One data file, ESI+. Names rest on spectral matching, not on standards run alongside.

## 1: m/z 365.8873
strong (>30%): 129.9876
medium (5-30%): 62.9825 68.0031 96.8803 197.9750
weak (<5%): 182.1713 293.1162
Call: Not annotated. tR 12.4 min.

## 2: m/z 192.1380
strong (>30%): 133.0648 [C9H9O+ loss of C3H9N] 192.1381 [precursor]
medium (5-30%): 58.0659 [C3H8N+] 105.0702 [C8H9+ loss of C4H9NO] 168.9399
weak (<5%): 55.9352 90.9482 96.8805 107.9510 109.9033 113.9640 119.0493 [C8H7O+ loss of C4H11N] 123.9644 127.9133 131.9740 132.9583 133.9661 136.0522 136.9530 145.9240 150.9295 151.9763 155.9743 161.9608 164.0778 166.9457 174.0549 174.0911 179.9713 184.9561 186.9355
Call: Ion formula C12H18NO+; adduct and structure open. tR 15.9 min.
Possible structures for C12H18NO [M]+ (probability): 0.41 trimethyl-[2-(4-methylphenyl)-2-oxoethyl]azanium, Cc1ccc(C(=O)C[N+](C)(C)C)cc1 | 0.07 (4-acetylphenyl)methyl-trimethylazanium, CC(=O)c1ccc(C[N+](C)(C)C)cc1 | 0.52 something else

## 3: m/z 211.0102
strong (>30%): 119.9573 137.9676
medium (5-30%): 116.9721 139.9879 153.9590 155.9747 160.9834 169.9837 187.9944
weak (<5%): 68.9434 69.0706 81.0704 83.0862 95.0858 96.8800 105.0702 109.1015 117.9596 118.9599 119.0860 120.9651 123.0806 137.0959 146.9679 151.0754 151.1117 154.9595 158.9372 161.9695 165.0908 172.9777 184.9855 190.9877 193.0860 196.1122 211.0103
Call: Not annotated. tR 14.1 min.

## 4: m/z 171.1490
strong (>30%): 72.0450 [C3H6NO+ loss of C6H13N] 89.0714 [C3H9N2O+ loss of C6H10] 171.1490 [precursor]
medium (5-30%): 83.0861 [C6H11+ loss of C3H8N2O]
weak (<5%): 55.0550 [C4H7+] 57.0706 67.0549 69.0705 [C5H9+] 93.0703 97.1016 111.0807 135.1168 139.1116 143.0860 147.9451 153.0909 156.0933
Call: Likely formula C9H18N2O ([M+H]+, ion C9H19N2O+). tR 11.0 min.
Possible structures for C9H18N2O [M+H]+ (probability): 0.25 3-Cyclohexyl-1,1-dimethylurea, CN(C)C(=O)NC1CCCCC1 | 0.75 something else

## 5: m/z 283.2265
strong (>30%): 57.0707 [C4H9+] 67.0549 [C5H7+] 69.0705 [C5H9+] 81.0704 [C6H9+] 83.0861 [C6H11+] 93.0703 [C7H9+] 95.0860 [C7H11+] 97.0652 [C6H9O+] 97.1016 [C7H13+] 107.0859 [C8H11+] 109.1015 [C8H13+] 121.1013 [C9H13+] 123.1170 [C9H15+] 135.1168 [C10H15+] 149.1324 [C11H17+] 205.1950 [C15H25+ loss of C2H6O3] 223.2055 [C15H27O+ loss of C2H4O2]
medium (5-30%): 55.0550 [C4H7+] 71.0862 [C5H11+] 79.0548 [C6H7+] 85.0653 [C5H9O+] 85.1017 [C6H13+] 111.0807 [C7H11O+] 111.1171 [C8H15+] 125.0962 [C8H13O+] 125.1326 [C9H17+] 133.1012 [C10H13+] 137.1324 [C10H17+] 139.1116 [C9H15O+] 151.1117 [C10H15O+] 153.1273 [C10H17O+] 163.1480 [C12H19+] 167.1429 [C11H19O+] 215.1793 [C16H23+ loss of CH8O3] 233.1897 [C16H25O+ loss of CH6O2] 251.2004 [C16H27O2+ loss of CH4O]
Call: Ion formula C17H31O3+; adduct and structure open. tR 10.8 min.

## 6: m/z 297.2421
strong (>30%): 57.0707 [C4H9+] 67.0549 [C5H7+] 69.0705 [C5H9+] 81.0704 [C6H9+] 83.0861 [C6H11+] 93.0703 [C7H9+] 95.0860 [C7H11+] 97.1016 [C7H13+] 107.0858 [C8H11+] 109.1015 [C8H13+] 121.1013 [C9H13+] 123.1170 [C9H15+] 135.1168 [C10H15+] 149.1324 [C11H17+] 219.2106 [C16H27+ loss of C2H6O3] 237.2211 [C16H29O+ loss of C2H4O2]
medium (5-30%): 55.0550 [C4H7+] 71.0862 [C5H11+] 79.0548 [C6H7+] 85.1017 [C6H13+] 97.0652 [C6H9O+] 111.0807 [C7H11O+] 111.1171 [C8H15+] 125.0962 [C8H13O+] 125.1326 [C9H17+] 133.1012 [C10H13+] 137.1325 [C10H17+] 139.1117 [C9H15O+] 147.1167 [C11H15+] 153.1273 [C10H17O+] 163.1480 [C12H19+] 167.1430 [C11H19O+] 177.1637 [C13H21+] 229.1950 [C17H25+ loss of CH8O3] 247.2054 [C17H27O+ loss of CH6O2] 265.2159 [C17H29O2+ loss of CH4O]
Call: Ion formula C18H33O3+; adduct and structure open. tR 11.0 min.

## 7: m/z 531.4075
strong (>30%): 105.0008 [C3H5O2S+]
medium (5-30%): 57.0707 69.0705 71.0862 [C5H11+] 73.0290 [C3H5O2+] 77.0061 [C2H5OS+] 85.1017 [C6H13+] 97.1015 [C7H13+] 111.1171 [C8H15+] 123.0112 [C3H7O3S+] 345.2091
weak (<5%): 55.0186 55.0550 58.9957 83.0860 [C6H11+] 89.0060 [C3H5OS+] 99.1172 [C7H15+] 125.1326 [C9H17+] 273.1875 291.1981
Call: Level 3: C30H58O5S | [M+H]+ | CCCCCCCCCCCCOC(=O)CCSCCC(=O)OCCCCCCC(O)CCCCC or isomer The spectrum does not place double bonds or branches. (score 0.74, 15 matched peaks). tR 13.4 min.

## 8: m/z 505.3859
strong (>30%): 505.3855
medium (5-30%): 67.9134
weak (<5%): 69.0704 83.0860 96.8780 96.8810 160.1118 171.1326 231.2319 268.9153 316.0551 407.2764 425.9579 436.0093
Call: Unknown. tR 11.7 min.

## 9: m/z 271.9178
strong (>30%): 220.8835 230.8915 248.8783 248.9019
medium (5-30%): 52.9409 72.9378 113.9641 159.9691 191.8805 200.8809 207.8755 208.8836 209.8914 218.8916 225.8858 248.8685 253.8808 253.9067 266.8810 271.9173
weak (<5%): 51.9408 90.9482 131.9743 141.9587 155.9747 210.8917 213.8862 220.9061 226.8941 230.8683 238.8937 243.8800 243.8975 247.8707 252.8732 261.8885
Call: Unknown. tR 14.4 min.

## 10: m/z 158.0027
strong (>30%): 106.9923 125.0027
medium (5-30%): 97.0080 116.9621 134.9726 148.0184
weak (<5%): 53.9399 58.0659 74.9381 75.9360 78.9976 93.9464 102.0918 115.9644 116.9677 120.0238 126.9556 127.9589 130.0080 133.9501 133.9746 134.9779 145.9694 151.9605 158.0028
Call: No confident match or formula. tR 14.3 min.

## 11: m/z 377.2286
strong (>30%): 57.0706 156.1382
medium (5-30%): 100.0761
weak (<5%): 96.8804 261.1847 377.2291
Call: Not annotated. tR 10.9 min.

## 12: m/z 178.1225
strong (>30%): 119.0493 [C8H7O+ loss of C3H9N] 178.1225 [precursor]
medium (5-30%): 58.0659 [C3H8N+] 91.0547 [C7H7+ loss of C4H9NO]
weak (<5%): 59.0737 88.0220 96.8800
Call: Ion formula C11H16NO+; adduct and structure open. tR 14.0 min.
Possible structures for C11H16NO [M]+ (probability): 0.18 (3-formylphenyl)methyl-trimethylazanium, C[N+](C)(C)Cc1cccc(C=O)c1 | 0.18 (2-formylphenyl)methyl-trimethylazanium, C[N+](C)(C)Cc1ccccc1C=O | 0.16 trimethyl(phenacyl)azanium, C[N+](C)(C)CC(=O)c1ccccc1 | 0.04 (4-formylphenyl)methyl-trimethylazanium, C[N+](C)(C)Cc1ccc(C=O)cc1 | 0.44 something else

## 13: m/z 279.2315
strong (>30%): 81.0704 [C6H9+] 95.0860 [C7H11+] 279.2316 [precursor]
medium (5-30%): 55.0550 [C4H7+] 57.0707 [C4H9+] 67.0549 [C5H7+] 69.0705 [C5H9+] 71.0862 [C5H11+] 79.0548 [C6H7+] 83.0860 [C6H11+] 85.1017 [C6H13+] 93.0703 [C7H9+] 97.1015 [C7H13+] 107.0859 [C8H11+] 109.1015 [C8H13+] 111.0808 [C7H11O+] 121.1014 [C9H13+] 123.1171 [C9H15+] 133.1010 [C10H13+] 135.1168 [C10H15+] 137.1324 [C10H17+] 147.1166 [C11H15+] 149.0232 149.0961 [C10H13O+] 149.1324 [C11H17+] 151.1481 [C11H19+] 159.1167 163.1480 [C12H19+] 173.1324 205.1949 [C15H25+ loss of C3H6O2] 229.1948 [C17H25+ loss of CH6O2] 247.2052 261.2575
weak (<5%): 96.8792 131.0856 [C10H11+] 223.1689 [C14H23O2+ loss of C4H8]
Call: Ion formula C18H31O2+; adduct and structure open. tR 11.0 min.

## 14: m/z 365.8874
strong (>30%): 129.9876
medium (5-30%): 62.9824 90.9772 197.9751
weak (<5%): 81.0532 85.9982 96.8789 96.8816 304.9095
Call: No annotation. tR 13.1 min.

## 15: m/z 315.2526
strong (>30%): 67.0549 [C5H7+] 81.0704 [C6H9+] 95.0859 [C7H11+] 109.1015 [C8H13+] 121.1013 [C9H13+] 123.1169 [C9H15+] 135.1168 [C10H15+] 149.1324 [C11H17+] 205.1949 [C15H25+] 215.1792 [C16H23+] 223.2054 [C15H27O+ loss of C3H8O3] 233.1898 [C16H25O+ loss of C2H10O3] 251.2003 [C16H27O2+ loss of C2H8O2] 265.2159 [C17H29O2+ loss of CH6O2] 301.2371
medium (5-30%): 57.0707 [C4H9+] 69.0706 [C5H9+] 83.0861 [C6H11+] 93.0702 [C7H9+] 97.0652 [C6H9O+] 97.1016 [C7H13+] 107.0858 [C8H11+] 119.0859 [C9H11+] 127.1120 [C8H15O+] 133.1013 [C10H13+] 137.1324 [C10H17+] 139.1115 [C9H15O+] 145.1011 [C11H13+] 151.1117 [C10H15O+] 159.1167 [C12H15+] 163.1116 [C11H15O+] 173.1323 [C13H17+] 177.1275 191.1793 195.1381 255.2317 [C16H31O2+ loss of C2H4O2]
Call: Likely formula C18H34O4 ([M+H]+, ion C18H35O4+). tR 10.8 min.

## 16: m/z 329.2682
strong (>30%): 67.0549 [C5H7+] 81.0704 [C6H9+] 95.0860 [C7H11+] 109.1015 [C8H13+] 123.1169 [C9H15+] 229.1949 [C17H25+] 247.2053 265.2159 279.2316 [C18H31O2+ loss of CH6O2]
medium (5-30%): 57.0707 [C4H9+] 69.0705 [C5H9+] 71.0862 [C5H11+] 83.0861 [C6H11+] 93.0703 [C7H9+] 97.1016 [C7H13+] 107.0859 [C8H11+] 111.1172 [C8H15+] 121.1014 [C9H13+] 133.1012 [C10H13+] 135.1168 [C10H15+] 137.0960 [C9H13O+] 137.1325 [C10H17+] 145.1012 [C11H13+] 147.1167 [C11H15+] 149.0961 [C10H13O+] 149.1325 [C11H17+] 151.1116 [C10H15O+] 159.1167 [C12H15+] 163.1481 [C12H19+] 173.1324 [C13H17+] 177.1272 [C12H17O+] 205.1948 219.2105 [C16H27+] 237.2209 [C16H29O+ loss of C3H8O3] 269.2475 [C17H33O2+ loss of C2H4O2] 315.2535 [C18H35O4+ loss of CH2]
Call: Likely formula C19H36O4 ([M+H]+, ion C19H37O4+). tR 10.9 min.

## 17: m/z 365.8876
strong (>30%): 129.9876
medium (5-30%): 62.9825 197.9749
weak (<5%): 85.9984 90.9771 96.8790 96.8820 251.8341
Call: Unassigned. tR 12.3 min.

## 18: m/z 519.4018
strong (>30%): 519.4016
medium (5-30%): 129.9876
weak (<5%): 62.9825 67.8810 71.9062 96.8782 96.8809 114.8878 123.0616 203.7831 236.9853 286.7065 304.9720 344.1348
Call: Not annotated. tR 11.9 min.

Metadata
Source given for the study: environmental samples
This injection: material: marine dissolved organic matter, PPL extract; extract: PPL solid-phase extraction; method: laboratory 9
Dataset: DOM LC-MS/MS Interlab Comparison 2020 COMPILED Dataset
